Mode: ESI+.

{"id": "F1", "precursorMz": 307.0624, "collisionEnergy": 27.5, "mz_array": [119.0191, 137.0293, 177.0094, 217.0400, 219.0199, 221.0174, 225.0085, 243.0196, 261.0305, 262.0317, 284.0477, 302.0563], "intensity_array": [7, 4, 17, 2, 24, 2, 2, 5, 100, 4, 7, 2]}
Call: No confident match or formula.

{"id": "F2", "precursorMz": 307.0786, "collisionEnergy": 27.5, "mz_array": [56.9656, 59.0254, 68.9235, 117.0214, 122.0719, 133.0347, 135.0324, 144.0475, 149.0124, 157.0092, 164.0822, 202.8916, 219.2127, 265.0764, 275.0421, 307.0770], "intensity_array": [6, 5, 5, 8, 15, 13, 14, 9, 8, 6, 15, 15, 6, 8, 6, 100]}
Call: No annotation.

{"id": "F3", "charge": "1+", "precursorMz": 305.2108, "collisionEnergy": 27.5, "mz_array": [55.0551, 67.0550, 69.0707, 79.0549, 81.0705, 85.0653, 91.0547, 93.0704, 95.0496, 95.0860, 98.0605, 105.0702, 107.0859, 117.0700, 119.0856, 121.1014, 125.0962, 129.0699, 131.0856, 133.1012, 135.0807, 137.0595, 143.0855, 145.1012, 157.1015, 171.1170, 273.1851, 305.2151], "intensity_array": [53, 75, 32, 73, 99, 32, 100, 92, 23, 60, 24, 70, 43, 36, 43, 26, 28, 23, 79, 25, 23, 22, 62, 69, 21, 20, 37, 27], "annotation": ["C4H7+", "C5H7+", "C5H9+", "C6H7+", "C6H9+", "C5H9O+", "C7H7+", "C7H9+", "C6H7O+", "C7H11+", "", "C8H9+", "C8H11+ (loss of C11H18O3)", "C9H9+ (loss of C10H20O3)", "C9H11+ (loss of C10H18O3)", "C9H13+ (loss of C10H16O3)", "C8H13O+ (loss of C11H16O2)", "C10H9+ (loss of C9H20O3)", "C10H11+ (loss of C9H18O3)", "C10H13+ (loss of C9H16O3)", "C9H11O+ (loss of C10H18O2)", "C8H9O2+ (loss of C11H20O)", "C11H11+ (loss of C8H18O3)", "C11H13+ (loss of C8H16O3)", "C12H13+ (loss of C7H16O3)", "C13H15+ (loss of C6H14O3)", "C18H25O2+ (loss of CH4O)", "C19H29O3+ precursor"]}
Call: The ion is C19H29O3+.

{"id": "F4", "charge": "1+", "precursorMz": 305.2108, "collisionEnergy": 27.5, "mz_array": [55.0550, 67.0550, 69.0705, 79.0549, 81.0706, 91.0548, 93.0704, 95.0499, 95.0860, 105.0702, 107.0860, 109.1015, 116.9862, 119.0856, 121.1013, 131.0860, 133.1012, 143.0855, 145.1012, 149.0962, 149.1328, 157.1013, 159.1170, 173.1323, 224.0806, 269.1892, 287.2000, 305.2109], "intensity_array": [33, 55, 29, 38, 73, 48, 100, 45, 84, 75, 91, 39, 29, 71, 89, 44, 46, 30, 47, 35, 35, 45, 56, 50, 82, 26, 28, 83], "annotation": ["C4H7+", "C5H7+", "C5H9+", "C6H7+", "C6H9+", "C7H7+", "C7H9+", "C6H7O+", "C7H11+", "C8H9+", "C8H11+ (loss of C11H18O3)", "C8H13+ (loss of C11H16O3)", "", "C9H11+ (loss of C10H18O3)", "C9H13+ (loss of C10H16O3)", "C10H11+ (loss of C9H18O3)", "C10H13+ (loss of C9H16O3)", "C11H11+ (loss of C8H18O3)", "C11H13+ (loss of C8H16O3)", "", "C11H17+ (loss of C8H12O3)", "C12H13+ (loss of C7H16O3)", "C12H15+ (loss of C7H14O3)", "C13H17+ (loss of C6H12O3)", "", "", "C19H27O2+ (loss of H2O)", "C19H29O3+ precursor"]}
Call: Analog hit: Oxandrolone | CC12COC(=O)CC1CCC1C2CCC2(C)C1CCC2(C)O | [M+H]+ | delta -2.0157 | -H2. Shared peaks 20, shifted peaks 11. So [M+H]+ of C19H28O3. Reads as two fewer hydrogens (one more ring or double bond). Treat the relationship as a lead only.

{"id": "F5", "charge": "1+", "precursorMz": 305.2109, "collisionEnergy": 27.5, "mz_array": [55.0551, 59.0500, 67.0551, 81.0705, 85.0655, 91.0548, 93.0703, 95.0859, 105.0703, 107.0860, 109.0650, 117.0704, 119.0857, 121.1015, 123.0807, 135.0806, 145.1015, 149.0961, 150.1039, 151.1117, 165.0916, 167.1066, 171.1167, 205.1223, 237.1640, 255.1742, 287.2005, 305.2111], "intensity_array": [24, 52, 19, 19, 37, 54, 40, 23, 46, 33, 19, 24, 39, 47, 31, 35, 36, 42, 62, 53, 20, 34, 17, 31, 18, 21, 80, 100], "annotation": ["C4H7+", "C3H7O+", "C5H7+", "C6H9+", "C5H9O+", "C7H7+", "C7H9+", "C7H11+", "C8H9+", "C8H11+ (loss of C11H18O3)", "C7H9O+ (loss of C12H20O2)", "C9H9+ (loss of C10H20O3)", "C9H11+ (loss of C10H18O3)", "C9H13+ (loss of C10H16O3)", "C8H11O+ (loss of C11H18O2)", "C9H11O+ (loss of C10H18O2)", "C11H13+ (loss of C8H16O3)", "C10H13O+ (loss of C9H16O2)", "C10H14O+•", "C10H15O+ (loss of C9H14O2)", "C10H13O2+ (loss of C9H16O)", "C10H15O2+ (loss of C9H14O)", "C13H15+ (loss of C6H14O3)", "C13H17O2+ (loss of C6H12O)", "C18H21+ (loss of CH8O3)", "C18H23O+ (loss of CH6O2)", "C19H27O2+ (loss of H2O)", "C19H29O3+ precursor"]}
Call: The ion is C19H29O3+.

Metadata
Species named by the depositors: Vachellia farnesiana
Instrument: Q Exactive
Data set: Reference metabolome of Vachellia farnesiana, several tissues, redundant spectra removed
